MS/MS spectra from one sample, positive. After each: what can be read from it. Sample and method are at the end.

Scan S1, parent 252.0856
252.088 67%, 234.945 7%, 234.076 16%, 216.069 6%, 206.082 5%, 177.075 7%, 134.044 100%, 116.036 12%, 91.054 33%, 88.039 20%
C12H13NO5, [M+H]+: Phenylacetylaspartic acid or an isomer (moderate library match). OC(=O)C(CC(=O)O)NC(=O)Cc1ccccc1. Belongs to Carboxylic acids and derivatives. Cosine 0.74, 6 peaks. Eluted at 109 s.
Assigned peaks: 252.088 C12H14NO5+ precursor; 234.076 C12H12NO4+ (H2O lost); 206.082 C11H12NO3+ (CH2O2 lost); 134.044 C4H8NO4+ (C8H6O lost); 91.054 C7H7+ (C5H7NO5 lost); 88.039 C3H6NO2+ (C9H8O3 lost)

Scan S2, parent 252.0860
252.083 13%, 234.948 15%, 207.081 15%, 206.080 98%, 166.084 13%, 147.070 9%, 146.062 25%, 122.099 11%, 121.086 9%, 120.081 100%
Ion C12H14NO5+, likely [M+H]+ of C12H13NO5; structure open. Likely class: Carboxylic acids and derivatives. Eluted at 121 s.
Structure candidates for C12H13NO5 [M+H]+, most likely first: n-carboxyacetyl-d-phenylalanine, O=C(O)CC(=O)NC(Cc1ccccc1)C(=O)O (0.13); none of these (0.87)
Assigned peaks: 206.080 C11H12NO3+ (CH2O2 lost); 120.081 C8H10N+ (C4H4O5 lost)

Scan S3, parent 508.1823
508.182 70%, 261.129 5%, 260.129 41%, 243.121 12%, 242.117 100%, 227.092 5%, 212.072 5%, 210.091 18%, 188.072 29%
The ion is C24H30NO11+. Likely class: Quinolines and derivatives. Eluted at 127 s.
Assigned peaks: 508.182 C24H30NO11+ precursor; 260.129 C15H18NO3+; 242.117 C15H16NO2+; 227.092 C11H15O5+; 212.072 C13H10NO2+; 210.091 C14H12NO+; 188.072 C11H10NO2+

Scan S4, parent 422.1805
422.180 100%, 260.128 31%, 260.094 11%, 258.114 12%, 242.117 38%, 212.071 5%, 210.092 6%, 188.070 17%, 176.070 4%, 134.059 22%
Ion C21H28NO8+, likely [M+H]+ of C21H27NO8; structure open. Likely class: Quinolines and derivatives. Eluted at 130 s.
Assigned peaks: 422.180 C21H28NO8+ precursor; 260.128 C15H18NO3+ (C6H10O5 lost); 258.114 C15H16NO3+ (C6H12O5 lost); 242.117 C15H16NO2+ (C6H12O6 lost); 212.071 C13H10NO2+; 210.092 C14H12NO+; 188.070 C11H10NO2+; 176.070 C10H10NO2+; 134.059 C8H8NO+

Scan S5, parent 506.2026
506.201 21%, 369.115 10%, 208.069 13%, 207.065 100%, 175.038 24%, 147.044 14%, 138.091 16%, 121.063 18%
Ion C25H32NO10+, likely [M+H]+ of C25H31NO10; structure open. Eluted at 131 s.
Structure candidates for C25H31NO10 [M+H]+, most likely first: COc1cc(C=CC(=O)OCC2OC(Oc3ccc(CCN)cc3)C(O)C(O)C2O)cc(OC)c1O (in silico) (0.19); none of these (0.81)
Assigned peaks: 506.201 C25H32NO10+ precursor; 369.115 C17H21O9+ (C8H11NO lost); 207.065 C11H11O4+; 175.038 C10H7O3+; 147.044 C9H7O2+; 138.091 C8H12NO+; 121.063 C8H9O+

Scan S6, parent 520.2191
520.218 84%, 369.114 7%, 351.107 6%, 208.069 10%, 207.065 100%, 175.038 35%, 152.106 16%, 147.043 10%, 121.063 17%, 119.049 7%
Ion C26H34NO10+, likely [M+H]+ of C26H33NO10; structure open. Likely class: Cinnamic acids and derivatives. Eluted at 133 s.
Structure candidates for C26H33NO10 [M+H]+, most likely first: CNCCc1ccc(OC2OC(COC(=O)C=Cc3cc(OC)c(O)c(OC)c3)C(O)C(O)C2O)cc1 (in silico) (0.21); none of these (0.79)
Assigned peaks: 520.218 C26H34NO10+ precursor; 351.107 C17H19O8+ (C9H15NO2 lost); 207.065 C11H11O4+; 175.038 C10H7O3+; 152.106 C9H14NO+; 147.043 C9H7O2+; 121.063 C8H9O+; 119.049 C8H7O+

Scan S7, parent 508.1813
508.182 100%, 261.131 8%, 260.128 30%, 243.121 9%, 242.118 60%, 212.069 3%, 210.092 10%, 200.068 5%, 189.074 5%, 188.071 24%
Ion C24H30NO11+, likely [M+H]+ of C24H29NO11; structure open. Likely class: Quinolines and derivatives. Eluted at 148 s.
Assigned peaks: 508.182 C24H30NO11+ precursor; 260.128 C15H18NO3+; 242.118 C15H16NO2+; 212.069 C13H10NO2+; 210.092 C14H12NO+; 188.071 C11H10NO2+

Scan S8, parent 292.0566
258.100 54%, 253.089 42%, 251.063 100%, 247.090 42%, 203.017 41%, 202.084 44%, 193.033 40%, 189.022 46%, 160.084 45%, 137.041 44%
Unassigned. Eluted at 148 s.

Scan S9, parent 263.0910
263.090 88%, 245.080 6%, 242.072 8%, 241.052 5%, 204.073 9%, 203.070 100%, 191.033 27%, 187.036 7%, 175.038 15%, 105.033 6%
Ion C14H15O5+, likely [M+H]+ of C14H14O5; structure open. Likely class: Coumarins and derivatives. Eluted at 162 s.
Structure candidates for C14H14O5 [M+H]+, most likely first: Khellactone, CC1(C)Oc2ccc3ccc(=O)oc3c2C(O)C1O (0.30); CC1(C)Oc2c(ccc3ccc(=O)oc23)C(O)C1O (0.13); CC1(C)Oc2cc3oc(=O)ccc3cc2C(O)C1O (0.06); CC1(C)Oc2ccc3c(=O)ccoc3c2C(O)C1O (0.05); none of these (0.46)
Assigned peaks: 263.090 C14H15O5+ precursor; 245.080 C14H13O4+ (H2O lost); 203.070 C12H11O3+ (C2H4O2 lost); 191.033 C10H7O4+ (C4H8O lost); 175.038 C10H7O3+ (C4H8O2 lost); 105.033 C7H5O+ (C7H10O4 lost)

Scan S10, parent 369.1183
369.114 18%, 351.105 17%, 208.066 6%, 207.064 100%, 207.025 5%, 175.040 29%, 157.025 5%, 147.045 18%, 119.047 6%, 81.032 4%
The ion is C17H21O9+. Likely class: Cinnamic acids and derivatives. Eluted at 167 s.
Assigned peaks: 369.114 C17H21O9+ precursor; 351.105 C17H19O8+ (H2O lost); 207.064 C11H11O4+ (C6H10O5 lost); 175.040 C10H7O3+ (C7H14O6 lost); 147.045 C9H7O2+; 81.032 C5H5O+

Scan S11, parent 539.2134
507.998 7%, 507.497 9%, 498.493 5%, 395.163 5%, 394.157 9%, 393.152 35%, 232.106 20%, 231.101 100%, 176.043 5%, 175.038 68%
Ion C26H35O12+, likely [M+H]+ of C26H34O12; structure open. Likely class: Coumarins and derivatives. Eluted at 170 s.
Structure candidates for C26H34O12 [M+H]+, most likely first: CC(C)=CCc1c(OC2OC(COC3OC(C)C(O)C(O)C3O)C(O)C(O)C2O)ccc2ccc(=O)oc12 (in silico) (0.18); none of these (0.82)
Assigned peaks: 393.152 C20H25O8+ (C6H10O4 lost); 231.101 C14H15O3+; 175.038 C10H7O3+

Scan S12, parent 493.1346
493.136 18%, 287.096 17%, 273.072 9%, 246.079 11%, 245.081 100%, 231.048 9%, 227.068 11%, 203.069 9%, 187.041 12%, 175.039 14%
The ion is C23H25O12+. Eluted at 172 s.
Assigned peaks: 493.136 C23H25O12+ precursor; 245.081 C14H13O4+; 231.048 C9H11O7+; 203.069 C12H11O3+; 175.039 C10H7O3+

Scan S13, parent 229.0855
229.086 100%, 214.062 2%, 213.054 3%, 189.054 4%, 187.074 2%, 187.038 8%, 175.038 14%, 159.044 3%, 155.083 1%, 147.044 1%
The ion is C14H13O3+. Eluted at 176 s.
Assigned peaks: 229.086 C14H13O3+ precursor; 213.054 C13H9O3+ (CH4 lost); 189.054 C11H9O3+ (C3H4 lost); 187.074 C12H11O2+ (C2H2O lost); 187.038 C11H7O3+ (C3H6 lost); 175.038 C10H7O3+ (C4H6 lost); 159.044 C10H7O2+ (C4H6O lost); 147.044 C9H7O2+ (C5H6O lost)

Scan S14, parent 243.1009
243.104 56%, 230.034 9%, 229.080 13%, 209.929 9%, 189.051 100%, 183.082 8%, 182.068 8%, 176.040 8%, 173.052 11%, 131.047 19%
Not annotated. Eluted at 207 s.

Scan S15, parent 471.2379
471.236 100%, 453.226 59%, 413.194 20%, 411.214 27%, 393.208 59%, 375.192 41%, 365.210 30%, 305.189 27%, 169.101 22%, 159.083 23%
The ion is C27H35O7+. Eluted at 209 s.
Assigned peaks: 471.236 C27H35O7+ precursor; 453.226 C27H33O6+ (H2O lost); 413.194 C24H29O6+ (C3H6O lost); 411.214 C25H31O5+ (C2H4O2 lost); 393.208 C25H29O4+ (C2H6O3 lost); 375.192 C25H27O3+ (C2H8O4 lost); 365.210 C24H29O3+ (C3H6O4 lost); 305.189 C22H25O+ (C5H10O6 lost); 169.101 C13H13+

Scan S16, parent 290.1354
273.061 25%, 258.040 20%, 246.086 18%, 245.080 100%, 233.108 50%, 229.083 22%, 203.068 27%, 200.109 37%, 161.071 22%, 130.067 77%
Unknown. Eluted at 229 s.

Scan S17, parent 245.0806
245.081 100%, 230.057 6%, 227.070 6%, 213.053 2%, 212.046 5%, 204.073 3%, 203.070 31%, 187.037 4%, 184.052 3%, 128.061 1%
The ion is C14H13O4+. Eluted at 230 s.
Assigned peaks: 245.081 C14H13O4+ precursor; 227.070 C14H11O3+ (H2O lost); 213.053 C13H9O3+ (CH4O lost); 203.070 C12H11O3+ (C2H2O lost); 187.037 C11H7O3+ (C3H6O lost)

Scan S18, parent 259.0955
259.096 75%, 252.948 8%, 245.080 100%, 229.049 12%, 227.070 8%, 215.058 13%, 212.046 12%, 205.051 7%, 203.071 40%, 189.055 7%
The ion is C15H15O4+. Eluted at 231 s.
Assigned peaks: 259.096 C15H15O4+ precursor; 245.080 C14H13O4+ (CH2 lost); 229.049 C13H9O4+ (C2H6 lost); 227.070 C14H11O3+ (CH4O lost); 203.071 C12H11O3+ (C3H4O lost); 189.055 C11H9O3+ (C4H6O lost)

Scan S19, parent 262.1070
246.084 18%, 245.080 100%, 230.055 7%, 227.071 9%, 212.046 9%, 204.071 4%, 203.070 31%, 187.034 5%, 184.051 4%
The ion is C14H16NO4+. Eluted at 232 s.
Assigned peaks: 245.080 C14H13O4+ (NH3 lost); 227.071 C14H11O3+ (H2O + NH3 lost); 203.070 C12H11O3+ (C2H5NO lost)

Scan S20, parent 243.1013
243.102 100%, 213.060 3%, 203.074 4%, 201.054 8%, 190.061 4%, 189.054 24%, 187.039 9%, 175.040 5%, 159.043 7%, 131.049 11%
The ion is C15H15O3+. Likely class: Coumarins and derivatives. Eluted at 233 s.
Assigned peaks: 243.102 C15H15O3+ precursor; 201.054 C12H9O3+ (C3H6 lost); 189.054 C11H9O3+ (C4H6 lost); 187.039 C11H7O3+ (C4H8 lost); 175.040 C10H7O3+ (C5H8 lost); 159.043 C10H7O2+ (C5H8O lost); 131.049 C9H7O+ (C6H8O2 lost)

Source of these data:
Source: Citrus sinensis
Mass spectrometer: maXis 4G
Preparation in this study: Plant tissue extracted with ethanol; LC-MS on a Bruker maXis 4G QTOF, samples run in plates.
Run details: health: Sick; strain: Parson Brown; genotype: rootstock: Sour Orange; material: Roots; hlb disease rating: 3
Title: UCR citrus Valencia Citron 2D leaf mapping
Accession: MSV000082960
